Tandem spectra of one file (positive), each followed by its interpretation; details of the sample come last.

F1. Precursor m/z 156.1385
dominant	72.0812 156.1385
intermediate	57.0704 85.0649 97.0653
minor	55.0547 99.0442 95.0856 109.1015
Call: Ion C9H18NO+, likely [M+H]+ of C9H17NO; structure open. (p = 0.85). tR 3.7 min.
Assigned peaks: 156.1385 precursor; 109.1015 C8H13+; 97.0653 C6H9O+; 95.0856 C7H11+; 85.0649 C5H9O+; 72.0812 C4H10N+; 57.0704 C4H9+; 55.0547 C4H7+

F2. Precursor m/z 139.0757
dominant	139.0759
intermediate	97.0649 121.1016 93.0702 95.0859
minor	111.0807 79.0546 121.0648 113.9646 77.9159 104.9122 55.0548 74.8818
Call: Composition C8H11O2+; not identified further. (p = 1.00). tR 3.7 min.
Ranked candidates for C8H10O2 [M+H]+: 2-Acetyl-3,5-dimethylfuran, CC(=O)c1oc(C)cc1C: 9%; 3-Acetyl-2,5-dimethylfuran, CC(=O)c1cc(C)oc1C: 7%; 1-(4,5-dimethylfuran-2-yl)ethanone, CC(=O)c1cc(C)c(C)o1: 4%; [(E)-hex-2-en-4-ynyl] acetate, CC#CC=CCOC(C)=O: 3%; not listed: 77%
Assigned peaks: 139.0759 precursor; 121.0648 C8H9O+; 111.0807 C7H11O+; 97.0649 C6H9O+; 95.0859 C7H11+; 93.0702 C7H9+; 79.0546 C6H7+; 55.0548 C4H7+

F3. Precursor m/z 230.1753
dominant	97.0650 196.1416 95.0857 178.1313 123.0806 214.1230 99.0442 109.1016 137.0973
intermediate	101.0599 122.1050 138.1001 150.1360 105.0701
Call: Ion C12H24NO3+, likely [M+NH4]+ of C12H20O3; structure open. (p = 0.92). tR 3.7 min.
Assigned peaks: 137.0973 C9H13O+; 109.1016 C8H13+; 105.0701 C8H9+; 101.0599 C5H9O2+; 99.0442 C5H7O2+; 97.0650 C6H9O+; 95.0857 C7H11+

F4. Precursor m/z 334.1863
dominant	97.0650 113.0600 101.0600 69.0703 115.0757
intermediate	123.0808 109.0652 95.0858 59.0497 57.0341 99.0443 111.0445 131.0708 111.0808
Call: Ion C15H28NO7+, likely [M+NH4]+ of C15H24O7; structure open. (p = 0.91). tR 3.7 min.
Ranked candidates for C15H24O7 [M+NH4]+: CC1(C)OCC(C2OC(C)(C)OC2C2OC(C)(C)OC2=O)O1: 11%; not listed: 89%
Assigned peaks: 131.0708 C6H11O3+; 115.0757 C6H11O2+; 113.0600 C6H9O2+; 111.0808 C7H11O+; 111.0445 C6H7O2+; 109.0652 C7H9O+; 101.0600 C5H9O2+; 99.0443 C5H7O2+; 97.0650 C6H9O+; 95.0858 C7H11+; 69.0703 C5H9+; 59.0497 C3H7O+; 57.0341 C3H5O+

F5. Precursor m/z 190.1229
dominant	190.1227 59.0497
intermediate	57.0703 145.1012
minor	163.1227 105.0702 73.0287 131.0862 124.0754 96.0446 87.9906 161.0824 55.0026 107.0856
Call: Composition C12H16NO+; not identified further. (p = 0.99). tR 3.8 min.
Assigned peaks: 190.1227 precursor; 145.1012 C11H13+; 131.0862 C10H11+; 124.0754 C7H10NO+; 107.0856 C8H11+; 105.0702 C8H9+; 96.0446 C5H6NO+; 59.0497 C3H7O+; 57.0703 C4H9+

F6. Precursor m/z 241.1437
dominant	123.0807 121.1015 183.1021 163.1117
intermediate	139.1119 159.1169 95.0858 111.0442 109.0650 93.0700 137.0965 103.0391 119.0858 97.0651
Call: Unknown. tR 3.8 min.

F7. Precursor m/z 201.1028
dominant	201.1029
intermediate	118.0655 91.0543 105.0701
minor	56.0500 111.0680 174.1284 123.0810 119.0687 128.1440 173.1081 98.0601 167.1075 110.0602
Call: Ion C12H13N2O+, likely [M+H]+ of C12H12N2O; structure open. (p = 0.87). tR 3.8 min.
Ranked candidates for C12H12N2O [M+H]+: 4-benzylidene-2-ethyl-1H-imidazol-5-one, CCC1=NC(=Cc2ccccc2)C(=O)N1: 38%; not listed: 62%
Assigned peaks: 201.1029 precursor; 173.1081 C11H13N2+; 118.0655 C8H8N+; 110.0602 C6H8NO+; 105.0701 C8H9+; 98.0601 C5H8NO+; 91.0543 C7H7+; 56.0500 C3H6N+

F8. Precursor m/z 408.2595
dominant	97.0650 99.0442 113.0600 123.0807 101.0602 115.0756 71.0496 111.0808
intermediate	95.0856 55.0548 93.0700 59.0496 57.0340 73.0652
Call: Ion C19H38NO8+, likely [M+NH4]+ of C19H34O8; structure open. (p = 0.94). tR 3.8 min.
Assigned peaks: 115.0756 C6H11O2+; 113.0600 C6H9O2+; 111.0808 C7H11O+; 101.0602 C5H9O2+; 99.0442 C5H7O2+; 97.0650 C6H9O+; 95.0856 C7H11+; 93.0700 C7H9+; 73.0652 C4H9O+; 71.0496 C4H7O+; 59.0496 C3H7O+; 57.0340 C3H5O+; 55.0548 C4H7+

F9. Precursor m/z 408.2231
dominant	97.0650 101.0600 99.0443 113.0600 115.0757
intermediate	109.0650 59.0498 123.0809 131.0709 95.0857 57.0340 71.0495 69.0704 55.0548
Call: Ion C18H34NO9+, likely [M+NH4]+ of C18H30O9; structure open. (p = 0.98). tR 3.8 min.
Assigned peaks: 131.0709 C6H11O3+; 115.0757 C6H11O2+; 113.0600 C6H9O2+; 109.0650 C7H9O+; 101.0600 C5H9O2+; 99.0443 C5H7O2+; 97.0650 C6H9O+; 95.0857 C7H11+; 71.0495 C4H7O+; 69.0704 C5H9+; 59.0498 C3H7O+; 57.0340 C3H5O+; 55.0548 C4H7+

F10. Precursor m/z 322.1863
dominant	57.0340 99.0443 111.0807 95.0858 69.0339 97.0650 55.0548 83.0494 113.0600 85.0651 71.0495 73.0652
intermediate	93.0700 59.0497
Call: Ion C14H28NO7+, likely [M+NH4]+ of C14H24O7; structure open. (p = 0.96). tR 3.9 min.
Ranked candidates for C14H24O7 [M+NH4]+: OCC(COCC1CO1)(COCC1CO1)COCC1CO1: 7%; 1,2,4-tris(oxiran-2-ylmethoxy)pentan-3-ol, CC(OCC1CO1)C(O)C(COCC1CO1)OCC1CO1: 3%; not listed: 90%
Assigned peaks: 113.0600 C6H9O2+; 111.0807 C7H11O+; 99.0443 C5H7O2+; 97.0650 C6H9O+; 95.0858 C7H11+; 93.0700 C7H9+; 85.0651 C5H9O+; 83.0494 C5H7O+; 73.0652 C4H9O+; 71.0495 C4H7O+; 69.0339 C4H5O+; 59.0497 C3H7O+; 57.0340 C3H5O+; 55.0548 C4H7+

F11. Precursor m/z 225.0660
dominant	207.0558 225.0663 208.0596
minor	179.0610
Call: Best structure, with high confidence: phenazine-1-carboxylic acid, O=C(O)c1cccc2nc3ccccc3nc12 (C13H8N2O2, [M+H]+). Likely class: Diazanaphthalenes. (p = 0.95). tR 3.9 min.
Ranked candidates for C13H8N2O2 [M+H]+: phenazine-1-carboxylic acid, O=C(O)c1cccc2nc3ccccc3nc12: 95%; not listed: 5%
Assigned peaks: 225.0663 precursor; 207.0558 C13H7N2O+; 179.0610 C12H7N2+

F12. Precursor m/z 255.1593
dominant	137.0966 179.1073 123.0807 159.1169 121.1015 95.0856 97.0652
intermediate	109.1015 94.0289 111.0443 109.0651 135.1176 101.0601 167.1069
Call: Composition C14H23O4+; not identified further. (p = 1.00). tR 3.9 min.
Assigned peaks: 179.1073 C11H15O2+; 167.1069 C10H15O2+; 159.1169 C12H15+; 137.0966 C9H13O+; 135.1176 C10H15+; 121.1015 C9H13+; 111.0443 C6H7O2+; 109.1015 C8H13+; 109.0651 C7H9O+; 101.0601 C5H9O2+; 97.0652 C6H9O+; 95.0856 C7H11+

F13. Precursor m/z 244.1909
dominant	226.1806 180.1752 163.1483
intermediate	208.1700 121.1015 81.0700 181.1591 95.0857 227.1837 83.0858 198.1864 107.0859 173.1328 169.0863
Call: Ion C13H26NO3+, likely [M+H]+ of C13H25NO3; structure open. Likely class: Fatty Acyls. (p = 0.97). tR 3.9 min.
Ranked candidates for C13H25NO3 [M+H]+: 13-amino-13-oxotridecanoic acid, NC(=O)CCCCCCCCCCCC(=O)O (in silico): 21%; not listed: 79%
Assigned peaks: 226.1806 C13H24NO2+; 208.1700 C13H22NO+; 198.1864 C12H24NO+; 181.1591 C12H21O+; 180.1752 C12H22N+; 173.1328 C13H17+; 163.1483 C12H19+; 121.1015 C9H13+; 107.0859 C8H11+; 95.0857 C7H11+; 83.0858 C6H11+; 81.0700 C6H9+

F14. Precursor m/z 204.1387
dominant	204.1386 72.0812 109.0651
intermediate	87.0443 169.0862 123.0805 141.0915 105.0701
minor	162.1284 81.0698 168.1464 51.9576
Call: Composition C13H18NO+; not identified further. (p = 0.99). tR 3.9 min.
Assigned peaks: 204.1386 precursor; 162.1284 C11H16N+; 109.0651 C7H9O+; 105.0701 C8H9+; 81.0698 C6H9+; 72.0812 C4H10N+

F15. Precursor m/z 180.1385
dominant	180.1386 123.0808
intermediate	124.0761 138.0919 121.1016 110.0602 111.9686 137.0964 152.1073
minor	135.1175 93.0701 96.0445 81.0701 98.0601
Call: Composition C11H18NO+; not identified further. (p = 1.00). tR 4.0 min.
Assigned peaks: 180.1386 precursor; 152.1073 C9H14NO+; 138.0919 C8H12NO+; 137.0964 C9H13O+; 135.1175 C10H15+; 124.0761 C7H10NO+; 121.1016 C9H13+; 110.0602 C6H8NO+; 98.0601 C5H8NO+; 96.0445 C5H6NO+; 93.0701 C7H9+; 81.0701 C6H9+

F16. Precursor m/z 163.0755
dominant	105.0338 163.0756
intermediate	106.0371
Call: Composition C10H11O2+; not identified further. Possibly formed in the source. (p = 1.00). tR 4.0 min.
Assigned peaks: 163.0756 precursor; 105.0338 C7H5O+

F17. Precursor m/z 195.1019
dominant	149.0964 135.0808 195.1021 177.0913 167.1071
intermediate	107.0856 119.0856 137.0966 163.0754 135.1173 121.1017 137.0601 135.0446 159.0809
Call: Ion C11H15O3+, likely [M+H]+ of C11H14O3; structure open. (p = 0.87). tR 4.0 min.
Assigned peaks: 195.1021 precursor; 177.0913 C11H13O2+; 167.1071 C10H15O2+; 163.0754 C10H11O2+; 159.0809 C11H11O+; 149.0964 C10H13O+; 137.0966 C9H13O+; 137.0601 C8H9O2+; 135.0808 C9H11O+; 135.0446 C8H7O2+; 121.1017 C9H13+; 119.0856 C9H11+; 107.0856 C8H11+

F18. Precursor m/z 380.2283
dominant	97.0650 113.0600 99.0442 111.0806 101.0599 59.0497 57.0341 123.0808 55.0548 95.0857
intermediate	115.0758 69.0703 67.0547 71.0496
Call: Ion C17H34NO8+, likely [M+NH4]+ of C17H30O8; structure open. (p = 0.97). tR 4.0 min.
Assigned peaks: 115.0758 C6H11O2+; 113.0600 C6H9O2+; 111.0806 C7H11O+; 101.0599 C5H9O2+; 99.0442 C5H7O2+; 97.0650 C6H9O+; 95.0857 C7H11+; 71.0496 C4H7O+; 69.0703 C5H9+; 67.0547 C5H7+; 59.0497 C3H7O+; 57.0341 C3H5O+; 55.0548 C4H7+

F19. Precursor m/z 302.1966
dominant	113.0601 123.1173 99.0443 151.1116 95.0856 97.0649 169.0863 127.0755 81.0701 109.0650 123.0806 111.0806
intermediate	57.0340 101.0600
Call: Ion C15H28NO5+, likely [M+NH4]+ of C15H24O5; structure open. (p = 0.93). tR 4.0 min.
Assigned peaks: 169.0863 C9H13O3+; 151.1116 C10H15O+; 127.0755 C7H11O2+; 123.1173 C9H15+; 113.0601 C6H9O2+; 111.0806 C7H11O+; 109.0650 C7H9O+; 101.0600 C5H9O2+; 99.0443 C5H7O2+; 97.0649 C6H9O+; 95.0856 C7H11+; 81.0701 C6H9+; 57.0340 C3H5O+

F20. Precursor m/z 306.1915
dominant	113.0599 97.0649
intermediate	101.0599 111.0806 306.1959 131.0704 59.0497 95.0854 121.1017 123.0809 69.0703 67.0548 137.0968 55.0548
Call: Ion C14H28NO6+, likely [M+NH4]+ of C14H24O6; structure open. (p = 0.94). tR 4.0 min.
Assigned peaks: 137.0968 C9H13O+; 131.0704 C6H11O3+; 121.1017 C9H13+; 113.0599 C6H9O2+; 111.0806 C7H11O+; 101.0599 C5H9O2+; 97.0649 C6H9O+; 95.0854 C7H11+; 69.0703 C5H9+; 67.0548 C5H7+; 59.0497 C3H7O+; 55.0548 C4H7+

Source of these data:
Organism: Homo sapiens
Acquired on: Q Exactive
Sample: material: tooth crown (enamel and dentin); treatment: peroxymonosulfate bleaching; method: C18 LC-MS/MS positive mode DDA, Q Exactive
Study: phase 3 300 human teeth samples
Accession: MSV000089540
